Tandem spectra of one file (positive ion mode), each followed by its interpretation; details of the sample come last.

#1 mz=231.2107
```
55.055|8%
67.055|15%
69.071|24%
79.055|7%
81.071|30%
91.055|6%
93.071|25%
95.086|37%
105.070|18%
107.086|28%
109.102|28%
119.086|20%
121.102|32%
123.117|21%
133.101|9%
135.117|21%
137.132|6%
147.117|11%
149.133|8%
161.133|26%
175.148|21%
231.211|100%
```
Ion formula C17H27+; adduct and structure open. Estimated probability 1.00. Energy setting: 27.5.
Possible structures for C17H28O [M+H-H2O]+ (probability): 11% OC1(C2CCC3CCCCC3C2)C2CCCCC21; 5% 8-(cyclohepten-1-yl)spiro[4.5]decan-8-ol, OC1(C2=CCCCCC2)CCC2(CCCC2)CC1; 4% di(cycloocten-1-yl)methanol, OC(C1=CCCCCCC1)C1=CCCCCCC1; 80% other
Fragment ions: 55.055 = C4H7+; 67.055 = C5H7+; 69.071 = C5H9+; 79.055 = C6H7+; 81.071 = C6H9+; 91.055 = C7H7+; 93.071 = C7H9+; 95.086 = C7H11+; 105.070 = C8H9+; 107.086 = C8H11+; 109.102 = C8H13+; 119.086 = C9H11+; 121.102 = C9H13+; 123.117 = C9H15+; 133.101 = C10H13+; 135.117 = C10H15+; 137.132 = C10H17+; 147.117 = C11H15+; 149.133 = C11H17+; 161.133 = C12H17+; 175.148 = C13H19+; 231.211 = precursor

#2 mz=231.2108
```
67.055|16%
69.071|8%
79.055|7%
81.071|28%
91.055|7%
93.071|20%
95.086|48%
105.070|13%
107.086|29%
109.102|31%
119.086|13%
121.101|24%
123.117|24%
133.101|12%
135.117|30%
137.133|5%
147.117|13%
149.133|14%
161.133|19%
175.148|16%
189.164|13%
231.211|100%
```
Ion formula C17H27+; adduct and structure open. Estimated probability 1.00. Energy setting: 27.5.
Possible structures for C17H28O [M+H-H2O]+ (probability): 11% OC1(C2CCC3CCCCC3C2)C2CCCCC21; 5% 8-(cyclohepten-1-yl)spiro[4.5]decan-8-ol, OC1(C2=CCCCCC2)CCC2(CCCC2)CC1; 4% di(cycloocten-1-yl)methanol, OC(C1=CCCCCCC1)C1=CCCCCCC1; 80% other
Fragment ions: 67.055 = C5H7+; 69.071 = C5H9+; 79.055 = C6H7+; 81.071 = C6H9+; 91.055 = C7H7+; 93.071 = C7H9+; 95.086 = C7H11+; 105.070 = C8H9+; 107.086 = C8H11+; 109.102 = C8H13+; 119.086 = C9H11+; 121.101 = C9H13+; 123.117 = C9H15+; 133.101 = C10H13+; 135.117 = C10H15+; 137.133 = C10H17+; 147.117 = C11H15+; 149.133 = C11H17+; 161.133 = C12H17+; 175.148 = C13H19+; 189.164 = C14H21+; 231.211 = precursor

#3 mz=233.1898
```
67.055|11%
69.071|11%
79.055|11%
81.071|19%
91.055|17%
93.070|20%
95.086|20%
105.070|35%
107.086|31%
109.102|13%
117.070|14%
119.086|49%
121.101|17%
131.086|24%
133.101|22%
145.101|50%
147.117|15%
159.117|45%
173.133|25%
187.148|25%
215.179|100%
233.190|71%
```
Ion formula C16H25O+; adduct and structure open. Estimated probability 1.00. Energy setting: 27.5.
Fragment ions: 67.055 = C5H7+; 69.071 = C5H9+; 79.055 = C6H7+; 81.071 = C6H9+; 91.055 = C7H7+; 93.070 = C7H9+; 95.086 = C7H11+; 105.070 = C8H9+; 107.086 = C8H11+; 109.102 = C8H13+; 117.070 = C9H9+; 119.086 = C9H11+; 121.101 = C9H13+; 131.086 = C10H11+; 133.101 = C10H13+; 145.101 = C11H13+; 147.117 = C11H15+; 159.117 = C12H15+; 173.133 = C13H17+; 187.148 = C14H19+; 215.179 = C16H23+; 233.190 = precursor

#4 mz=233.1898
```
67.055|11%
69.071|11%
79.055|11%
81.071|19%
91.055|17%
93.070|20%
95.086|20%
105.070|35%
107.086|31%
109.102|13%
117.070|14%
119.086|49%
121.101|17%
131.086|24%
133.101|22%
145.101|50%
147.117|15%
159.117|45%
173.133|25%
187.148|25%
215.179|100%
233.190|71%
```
Ion formula C16H25O+; adduct and structure open. Estimated probability 1.00. Energy setting: 27.5.
Fragment ions: 67.055 = C5H7+; 69.071 = C5H9+; 79.055 = C6H7+; 81.071 = C6H9+; 91.055 = C7H7+; 93.070 = C7H9+; 95.086 = C7H11+; 105.070 = C8H9+; 107.086 = C8H11+; 109.102 = C8H13+; 117.070 = C9H9+; 119.086 = C9H11+; 121.101 = C9H13+; 131.086 = C10H11+; 133.101 = C10H13+; 145.101 = C11H13+; 147.117 = C11H15+; 159.117 = C12H15+; 173.133 = C13H17+; 187.148 = C14H19+; 215.179 = C16H23+; 233.190 = precursor

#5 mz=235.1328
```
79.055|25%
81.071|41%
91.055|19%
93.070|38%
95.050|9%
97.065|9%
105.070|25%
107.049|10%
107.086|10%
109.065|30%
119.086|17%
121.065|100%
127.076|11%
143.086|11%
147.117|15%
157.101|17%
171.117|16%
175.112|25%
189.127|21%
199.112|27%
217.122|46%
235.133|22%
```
Ion formula C14H19O3+; adduct and structure open. Estimated probability 1.00. Energy setting: 27.5.
Fragment ions: 79.055 = C6H7+; 81.071 = C6H9+; 91.055 = C7H7+; 93.070 = C7H9+; 95.050 = C6H7O+; 97.065 = C6H9O+; 105.070 = C8H9+; 107.049 = C7H7O+; 107.086 = C8H11+; 109.065 = C7H9O+; 119.086 = C9H11+; 121.065 = C8H9O+; 127.076 = C7H11O2+; 143.086 = C11H11+; 147.117 = C11H15+; 157.101 = C12H13+; 171.117 = C13H15+; 175.112 = C12H15O+; 189.127 = C13H17O+; 199.112 = C14H15O+; 217.122 = C14H17O2+; 235.133 = precursor

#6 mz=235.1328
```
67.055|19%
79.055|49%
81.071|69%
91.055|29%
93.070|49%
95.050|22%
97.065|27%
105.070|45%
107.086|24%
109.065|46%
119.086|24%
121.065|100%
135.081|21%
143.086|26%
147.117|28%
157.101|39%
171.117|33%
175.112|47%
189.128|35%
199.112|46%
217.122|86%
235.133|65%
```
Ion formula C14H19O3+; adduct and structure open. Estimated probability 1.00. Energy setting: 27.5.
Fragment ions: 67.055 = C5H7+; 79.055 = C6H7+; 81.071 = C6H9+; 91.055 = C7H7+; 93.070 = C7H9+; 95.050 = C6H7O+; 97.065 = C6H9O+; 105.070 = C8H9+; 107.086 = C8H11+; 109.065 = C7H9O+; 119.086 = C9H11+; 121.065 = C8H9O+; 135.081 = C9H11O+; 143.086 = C11H11+; 147.117 = C11H15+; 157.101 = C12H13+; 171.117 = C13H15+; 175.112 = C12H15O+; 189.128 = C13H17O+; 199.112 = C14H15O+; 217.122 = C14H17O2+; 235.133 = precursor

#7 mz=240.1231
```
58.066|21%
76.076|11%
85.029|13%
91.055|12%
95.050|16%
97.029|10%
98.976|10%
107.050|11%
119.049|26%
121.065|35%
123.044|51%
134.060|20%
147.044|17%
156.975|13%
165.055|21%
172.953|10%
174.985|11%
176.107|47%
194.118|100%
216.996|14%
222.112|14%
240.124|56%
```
Level 3: C12H17NO4 | [M+H]+ | CC(O)CNC(Cc1ccc(O)cc1)C(=O)O or isomer. Energy setting: 27.5.
Fragment ions: 58.066 = C3H8N+; 76.076 = C3H10NO+; 91.055 = C7H7+; 95.050 = C6H7O+; 107.050 = C7H7O+; 119.049 = C8H7O+; 121.065 = C8H9O+; 123.044 = C7H7O2+; 134.060 = C8H8NO+; 147.044 = C9H7O2+; 165.055 = C9H9O3+; 176.107 = C11H14NO+; 194.118 = C11H16NO2+; 222.112 = C12H16NO3+; 240.124 = precursor

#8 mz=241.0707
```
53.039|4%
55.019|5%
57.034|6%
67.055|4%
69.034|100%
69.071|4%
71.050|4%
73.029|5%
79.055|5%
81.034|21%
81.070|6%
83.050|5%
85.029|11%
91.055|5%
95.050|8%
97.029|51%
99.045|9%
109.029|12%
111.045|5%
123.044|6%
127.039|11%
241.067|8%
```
Ion formula C11H13O6+; adduct and structure open. Estimated probability 0.98. Energy setting: 27.5.
Fragment ions: 53.039 = C4H5+; 55.019 = C3H3O+; 57.034 = C3H5O+; 67.055 = C5H7+; 69.034 = C4H5O+; 69.071 = C5H9+; 73.029 = C3H5O2+; 79.055 = C6H7+; 81.034 = C5H5O+; 81.070 = C6H9+; 83.050 = C5H7O+; 85.029 = C4H5O2+; 91.055 = C7H7+; 95.050 = C6H7O+; 97.029 = C5H5O2+; 99.045 = C5H7O2+; 109.029 = C6H5O2+; 111.045 = C6H7O2+; 123.044 = C7H7O2+; 127.039 = C6H7O3+

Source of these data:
Source given for the study: Ilex latifolia
Mass spectrometer: Q Exactive
Dataset: Reference metabolome of Ilex latifolia, several tissues, redundant spectra removed
